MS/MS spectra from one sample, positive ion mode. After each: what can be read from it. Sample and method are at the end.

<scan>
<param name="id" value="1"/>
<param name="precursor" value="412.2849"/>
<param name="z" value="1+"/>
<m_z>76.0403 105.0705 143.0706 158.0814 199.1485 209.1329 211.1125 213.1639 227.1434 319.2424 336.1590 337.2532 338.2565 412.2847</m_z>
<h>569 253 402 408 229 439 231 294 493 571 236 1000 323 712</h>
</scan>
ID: The ion is C26H38NO3+. May be an in-source fragment. Confidence 0.99. Elutes at 495 s.
Assigned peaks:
- 412.2847: precursor
- 337.2532: C24H33O+ loss of C2H5NO2
- 319.2424: C24H31+ loss of C2H7NO3
- 227.1434: C16H19O+ loss of C10H19NO2
- 213.1639: C16H21+ loss of C10H17NO3
- 211.1125: C15H15O+
- 209.1329: C16H17+
- 199.1485: C15H19+
- 158.0814: C7H12NO3+
- 105.0705: C8H9+
- 76.0403: C2H6NO2+

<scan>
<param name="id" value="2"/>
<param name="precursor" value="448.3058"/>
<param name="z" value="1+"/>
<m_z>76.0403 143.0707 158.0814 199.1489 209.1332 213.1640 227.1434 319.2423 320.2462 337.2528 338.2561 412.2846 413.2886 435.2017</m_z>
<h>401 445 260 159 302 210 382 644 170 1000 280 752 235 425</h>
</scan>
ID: The ion is C26H42NO5+. Confidence 1.00. Elutes at 497 s.
Assigned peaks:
- 412.2846: C26H38NO3+ loss of 2 H2O
- 337.2528: C24H33O+ loss of C2H9NO4
- 319.2423: C24H31+ loss of C2H11NO5
- 227.1434: C16H19O+
- 213.1640: C16H21+
- 209.1332: C16H17+
- 199.1489: C15H19+
- 158.0814: C7H12NO3+
- 76.0403: C2H6NO2+

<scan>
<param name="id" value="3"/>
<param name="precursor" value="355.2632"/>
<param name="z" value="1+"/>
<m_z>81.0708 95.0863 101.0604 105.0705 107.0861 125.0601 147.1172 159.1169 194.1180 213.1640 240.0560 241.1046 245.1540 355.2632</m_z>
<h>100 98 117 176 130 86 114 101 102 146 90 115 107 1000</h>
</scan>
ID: The ion is C24H35O2+. Confidence 1.00. Elutes at 497 s.
Assigned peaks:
- 355.2632: precursor
- 245.1540: C16H21O2+ loss of C8H14
- 213.1640: C16H21+ loss of C8H14O2
- 159.1169: C12H15+ loss of C12H20O2
- 147.1172: C11H15+
- 125.0601: C7H9O2+
- 107.0861: C8H11+
- 105.0705: C8H9+
- 101.0604: C5H9O2+
- 95.0863: C7H11+
- 81.0708: C6H9+

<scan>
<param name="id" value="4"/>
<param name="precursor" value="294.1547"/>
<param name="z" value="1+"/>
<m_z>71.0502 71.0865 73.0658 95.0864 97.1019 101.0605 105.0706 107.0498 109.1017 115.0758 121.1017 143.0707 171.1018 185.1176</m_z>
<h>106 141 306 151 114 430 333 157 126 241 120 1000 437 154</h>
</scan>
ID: C12H24NO7+; most likely C12H20O7 as [M+NH4]+. No structure assigned. Confidence 0.95. Elutes at 498 s.
Assigned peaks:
- 185.1176: C10H17O3+ loss of C2H7NO4
- 171.1018: C9H15O3+ loss of C3H9NO4
- 121.1017: C9H13+ loss of C3H11NO7
- 115.0758: C6H11O2+ loss of C6H13NO5
- 109.1017: C8H13+ loss of C4H11NO7
- 107.0498: C7H7O+ loss of C5H17NO6
- 105.0706: C8H9+ loss of C4H15NO7
- 101.0605: C5H9O2+ loss of C7H15NO5
- 97.1019: C7H13+ loss of C5H11NO7
- 95.0864: C7H11+ loss of C5H13NO7
- 73.0658: C4H9O+
- 71.0865: C5H11+
- 71.0502: C4H7O+

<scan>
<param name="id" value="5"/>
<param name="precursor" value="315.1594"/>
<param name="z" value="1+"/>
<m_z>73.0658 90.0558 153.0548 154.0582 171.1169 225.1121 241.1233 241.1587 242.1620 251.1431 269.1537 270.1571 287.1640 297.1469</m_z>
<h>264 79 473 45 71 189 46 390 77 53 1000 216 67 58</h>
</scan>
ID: The ion is C19H23O4+. Confidence 1.00. Elutes at 498 s.
Assigned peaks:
- 287.1640: C18H23O3+ loss of CO
- 269.1537: C18H21O2+ loss of CH2O2
- 251.1431: C18H19O+ loss of CH2O2 + H2O
- 241.1587: C17H21O+ loss of C2H2O3
- 241.1233: C16H17O2+ loss of C3H6O2
- 225.1121: C12H17O4+ loss of C7H6
- 171.1169: C13H15+ loss of C6H8O4
- 153.0548: C8H9O3+ loss of C11H14O
- 73.0658: C4H9O+

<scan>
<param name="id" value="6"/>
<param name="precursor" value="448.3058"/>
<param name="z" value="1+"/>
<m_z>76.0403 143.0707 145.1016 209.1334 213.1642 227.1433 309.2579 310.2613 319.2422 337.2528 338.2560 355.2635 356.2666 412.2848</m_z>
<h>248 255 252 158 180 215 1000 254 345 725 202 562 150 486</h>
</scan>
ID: C26H42NO5+; most likely C26H41NO5 as [M+H]+. No structure assigned. Likely class: Steroids and steroid derivatives. Confidence 0.90. Elutes at 507 s.
Ranked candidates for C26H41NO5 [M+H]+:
- 12% CC(CCC(=O)NCC(=O)O)C1CCC2C3CCC4CC(O)CCC4(C)C3CC(=O)C12C (in silico)
- 88% other
Assigned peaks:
- 412.2848: C26H38NO3+ loss of 2 H2O
- 355.2635: C24H35O2+ loss of C2H7NO3
- 337.2528: C24H33O+ loss of C2H9NO4
- 319.2422: C24H31+ loss of C2H11NO5
- 309.2579: C23H33+ loss of C3H9NO5
- 227.1433: C16H19O+
- 213.1642: C16H21+
- 209.1334: C16H17+
- 145.1016: C11H13+
- 76.0403: C2H6NO2+

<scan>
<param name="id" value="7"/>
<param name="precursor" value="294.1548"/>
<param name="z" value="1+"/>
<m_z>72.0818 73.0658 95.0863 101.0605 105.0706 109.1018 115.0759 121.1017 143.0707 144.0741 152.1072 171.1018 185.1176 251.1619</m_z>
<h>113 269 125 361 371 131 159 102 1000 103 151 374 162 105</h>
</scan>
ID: C12H24NO7+; most likely C12H20O7 as [M+NH4]+. No structure assigned. Confidence 0.94. Elutes at 511 s.
Assigned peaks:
- 185.1176: C10H17O3+ loss of C2H7NO4
- 171.1018: C9H15O3+ loss of C3H9NO4
- 152.1072: C9H14NO+ loss of C3H10O6
- 121.1017: C9H13+ loss of C3H11NO7
- 115.0759: C6H11O2+ loss of C6H13NO5
- 109.1018: C8H13+ loss of C4H11NO7
- 105.0706: C8H9+ loss of C4H15NO7
- 101.0605: C5H9O2+ loss of C7H15NO5
- 95.0863: C7H11+ loss of C5H13NO7
- 73.0658: C4H9O+

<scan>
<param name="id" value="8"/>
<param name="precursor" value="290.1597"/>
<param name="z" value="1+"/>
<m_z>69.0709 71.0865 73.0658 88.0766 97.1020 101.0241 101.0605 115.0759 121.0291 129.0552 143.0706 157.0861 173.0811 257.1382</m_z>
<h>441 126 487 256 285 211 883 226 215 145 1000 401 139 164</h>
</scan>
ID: The ion is C13H24NO6+. Confidence 0.91. Elutes at 516 s.
Assigned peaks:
- 173.0811: C8H13O4+ loss of C5H11NO2
- 157.0861: C8H13O3+ loss of C5H11NO3
- 129.0552: C6H9O3+ loss of C7H15NO3
- 121.0291: C7H5O2+ loss of C6H19NO4
- 115.0759: C6H11O2+ loss of C7H13NO4
- 101.0605: C5H9O2+ loss of C8H15NO4
- 101.0241: C4H5O3+ loss of C9H19NO3
- 97.1020: C7H13+ loss of C6H11NO6
- 73.0658: C4H9O+
- 71.0865: C5H11+
- 69.0709: C5H9+

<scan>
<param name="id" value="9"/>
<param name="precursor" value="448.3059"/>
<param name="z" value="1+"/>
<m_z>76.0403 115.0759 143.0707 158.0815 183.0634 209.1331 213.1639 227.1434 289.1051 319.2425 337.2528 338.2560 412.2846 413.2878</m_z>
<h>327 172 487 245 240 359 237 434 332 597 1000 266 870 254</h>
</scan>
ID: The ion is C26H42NO5+. Confidence 1.00. Elutes at 518 s.
Assigned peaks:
- 412.2846: C26H38NO3+ loss of 2 H2O
- 337.2528: C24H33O+ loss of C2H9NO4
- 319.2425: C24H31+ loss of C2H11NO5
- 227.1434: C16H19O+
- 213.1639: C16H21+
- 209.1331: C16H17+
- 158.0815: C7H12NO3+
- 115.0759: C6H11O2+
- 76.0403: C2H6NO2+

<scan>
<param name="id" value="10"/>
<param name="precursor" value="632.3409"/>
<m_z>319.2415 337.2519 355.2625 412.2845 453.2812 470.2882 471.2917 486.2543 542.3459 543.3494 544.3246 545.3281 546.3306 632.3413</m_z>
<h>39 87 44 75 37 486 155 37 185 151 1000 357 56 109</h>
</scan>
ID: Not annotated. Elutes at 519 s.

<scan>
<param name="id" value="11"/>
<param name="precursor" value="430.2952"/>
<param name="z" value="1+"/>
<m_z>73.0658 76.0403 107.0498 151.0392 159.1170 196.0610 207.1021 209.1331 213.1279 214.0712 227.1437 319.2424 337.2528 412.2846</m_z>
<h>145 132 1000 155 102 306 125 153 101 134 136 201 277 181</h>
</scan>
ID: The ion is C26H40NO4+. Confidence 0.91. Elutes at 521 s.
Assigned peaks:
- 412.2846: C26H38NO3+ loss of H2O
- 337.2528: C24H33O+ loss of C2H7NO3
- 319.2424: C24H31+ loss of C2H9NO4
- 227.1437: C16H19O+
- 213.1279: C15H17O+
- 209.1331: C16H17+
- 207.1021: C12H15O3+
- 196.0610: C9H10NO4+
- 159.1170: C12H15+
- 151.0392: C8H7O3+
- 107.0498: C7H7O+
- 76.0403: C2H6NO2+
- 73.0658: C4H9O+

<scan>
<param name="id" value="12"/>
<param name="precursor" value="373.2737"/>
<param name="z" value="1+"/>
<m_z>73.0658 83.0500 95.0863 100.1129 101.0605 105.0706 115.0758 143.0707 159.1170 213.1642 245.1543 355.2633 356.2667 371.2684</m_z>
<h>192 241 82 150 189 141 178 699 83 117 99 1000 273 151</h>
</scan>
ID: The ion is C24H37O3+. Confidence 1.00. Elutes at 522 s.
Assigned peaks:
- 355.2633: C24H35O2+ loss of H2O
- 245.1543: C16H21O2+ loss of C8H16O
- 213.1642: C16H21+ loss of C8H16O3
- 159.1170: C12H15+
- 115.0758: C6H11O2+
- 105.0706: C8H9+
- 101.0605: C5H9O2+
- 95.0863: C7H11+
- 83.0500: C5H7O+
- 73.0658: C4H9O+

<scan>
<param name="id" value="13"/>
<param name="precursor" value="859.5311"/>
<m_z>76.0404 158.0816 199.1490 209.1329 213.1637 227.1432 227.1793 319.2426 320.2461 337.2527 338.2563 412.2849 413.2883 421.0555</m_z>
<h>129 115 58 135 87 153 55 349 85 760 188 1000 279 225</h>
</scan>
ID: Unknown. Elutes at 524 s.

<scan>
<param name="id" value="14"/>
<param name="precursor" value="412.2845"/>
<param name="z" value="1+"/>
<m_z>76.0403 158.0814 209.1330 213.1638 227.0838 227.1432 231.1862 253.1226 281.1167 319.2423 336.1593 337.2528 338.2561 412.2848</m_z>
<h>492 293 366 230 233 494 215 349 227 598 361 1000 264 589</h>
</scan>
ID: The ion is C26H38NO3+. May be an in-source fragment. Confidence 0.98. Elutes at 527 s.
Assigned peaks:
- 412.2848: precursor
- 337.2528: C24H33O+ loss of C2H5NO2
- 319.2423: C24H31+ loss of C2H7NO3
- 253.1226: C17H17O2+ loss of C9H21NO
- 227.1432: C16H19O+ loss of C10H19NO2
- 213.1638: C16H21+ loss of C10H17NO3
- 209.1330: C16H17+
- 158.0814: C7H12NO3+
- 76.0403: C2H6NO2+

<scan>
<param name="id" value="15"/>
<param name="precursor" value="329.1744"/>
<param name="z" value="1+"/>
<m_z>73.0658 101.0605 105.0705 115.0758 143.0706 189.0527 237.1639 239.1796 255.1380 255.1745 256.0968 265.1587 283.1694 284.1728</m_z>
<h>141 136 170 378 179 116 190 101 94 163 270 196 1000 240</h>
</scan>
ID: The ion is C20H25O4+. Confidence 1.00. Elutes at 527 s.
Assigned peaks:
- 283.1694: C19H23O2+ loss of CH2O2
- 265.1587: C19H21O+ loss of CH2O2 + H2O
- 255.1745: C18H23O+ loss of C2H2O3
- 255.1380: C17H19O2+ loss of C3H6O2
- 239.1796: C18H23+ loss of C2H2O4
- 237.1639: C18H21+ loss of C2H4O4
- 115.0758: C6H11O2+
- 105.0705: C8H9+
- 101.0605: C5H9O2+
- 73.0658: C4H9O+

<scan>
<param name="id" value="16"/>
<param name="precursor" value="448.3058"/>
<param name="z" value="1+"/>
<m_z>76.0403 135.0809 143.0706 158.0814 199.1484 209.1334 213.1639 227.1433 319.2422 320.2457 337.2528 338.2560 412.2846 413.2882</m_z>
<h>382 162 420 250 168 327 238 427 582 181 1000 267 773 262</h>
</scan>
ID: The ion is C26H42NO5+. Confidence 1.00. Elutes at 529 s.
Assigned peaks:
- 412.2846: C26H38NO3+ loss of 2 H2O
- 337.2528: C24H33O+ loss of C2H9NO4
- 319.2422: C24H31+ loss of C2H11NO5
- 227.1433: C16H19O+
- 213.1639: C16H21+
- 209.1334: C16H17+
- 199.1484: C15H19+
- 158.0814: C7H12NO3+
- 135.0809: C9H11O+
- 76.0403: C2H6NO2+

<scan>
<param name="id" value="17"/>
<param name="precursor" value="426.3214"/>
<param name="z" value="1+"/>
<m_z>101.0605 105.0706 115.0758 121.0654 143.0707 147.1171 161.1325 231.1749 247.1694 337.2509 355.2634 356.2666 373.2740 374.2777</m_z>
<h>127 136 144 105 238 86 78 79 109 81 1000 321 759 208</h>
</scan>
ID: cholic acid, CC(CCC(=O)O)C1CCC2C3C(O)CC4CC(O)CCC4(C)C3CC(O)C12C or a close isomer (C24H40O5, [M+NH4]+). Confidence 0.95. Elutes at 530 s.
Ranked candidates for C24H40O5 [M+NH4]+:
- 43% cholic acid, CC(CCC(=O)O)C1CCC2C3C(O)CC4CC(O)CCC4(C)C3CC(O)C12C
- 10% Muricholic acid, CC(CCC(=O)O)C1CCC2C3C(O)C(O)C4CC(O)CCC4(C)C3CCC12C
- 7% CC(CCC(=O)O)C1C(O)CC2C3C(O)CC4CCCCC4(C)C3CC(O)C21C
- 5% CC(CCC(=O)O)C1CC(O)C2C3CCC4CC(O)CCC4(C)C3C(O)CC12C
- 4% 1,3,12-Trihydroxycholan-24-oic acid, CC(CCC(=O)O)C1CCC2C3CCC4CC(O)CC(O)C4(C)C3CC(O)C12C
- 31% other
Assigned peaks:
- 373.2740: C24H37O3+ loss of 2 H2O + NH3
- 355.2634: C24H35O2+ loss of H9NO3
- 231.1749: C16H23O+ loss of C8H21NO4
- 161.1325: C12H17+
- 147.1171: C11H15+
- 121.0654: C8H9O+
- 115.0758: C6H11O2+
- 105.0706: C8H9+
- 101.0605: C5H9O2+

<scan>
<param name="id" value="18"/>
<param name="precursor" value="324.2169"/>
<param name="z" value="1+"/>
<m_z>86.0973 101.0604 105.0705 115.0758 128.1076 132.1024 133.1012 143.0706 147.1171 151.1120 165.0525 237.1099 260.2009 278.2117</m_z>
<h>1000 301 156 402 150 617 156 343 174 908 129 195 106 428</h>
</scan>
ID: Formula C18H29NO4, ion [M+H]+. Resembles JA-L-Ile (CCC=CCC1C(=O)CCC1CC(=O)NC(C(=O)O)C(C)CC) but not peak for peak; possibly an isomer. Elutes at 532 s.
Assigned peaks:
- 278.2117: C17H28NO2+ loss of CH2O2
- 260.2009: C17H26NO+ loss of CH2O2 + H2O
- 151.1120: C10H15O+ loss of C8H15NO3
- 147.1171: C11H15+ loss of C7H15NO4
- 133.1012: C10H13+ loss of C8H17NO4
- 132.1024: C6H14NO2+ loss of C12H16O2
- 128.1076: C7H14NO+ loss of C11H16O3
- 105.0705: C8H9+
- 86.0973: C5H12N+

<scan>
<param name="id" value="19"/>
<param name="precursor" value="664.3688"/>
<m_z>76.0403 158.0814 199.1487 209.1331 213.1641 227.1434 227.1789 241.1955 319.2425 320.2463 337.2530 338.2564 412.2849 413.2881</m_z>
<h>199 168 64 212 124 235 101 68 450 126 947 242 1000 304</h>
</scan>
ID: Not annotated. Elutes at 533 s.

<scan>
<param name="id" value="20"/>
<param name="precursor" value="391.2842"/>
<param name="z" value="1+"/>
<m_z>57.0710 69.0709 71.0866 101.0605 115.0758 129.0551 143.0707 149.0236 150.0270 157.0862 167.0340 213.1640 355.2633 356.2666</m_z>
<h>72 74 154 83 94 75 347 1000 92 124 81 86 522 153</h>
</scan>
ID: The ion is C24H39O4+. Confidence 1.00. Elutes at 535 s.
Assigned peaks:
- 355.2633: C24H35O2+ loss of 2 H2O
- 213.1640: C16H21+ loss of C8H18O4
- 167.0340: C8H7O4+
- 157.0862: C8H13O3+
- 149.0236: C8H5O3+
- 129.0551: C6H9O3+
- 115.0758: C6H11O2+
- 101.0605: C5H9O2+
- 71.0866: C5H11+
- 69.0709: C5H9+
- 57.0710: C4H9+

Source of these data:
Sample origin: Fusarium fujikuroi
Acquired on: Q Exactive
Sample metadata: treatment: conditioned medium of R. solanacearum GMI1000 (ralsolamycin producer); medium: high-nitrogen ICI medium (60 mM NH4NO3); material: culture extract
Project: Fusarium
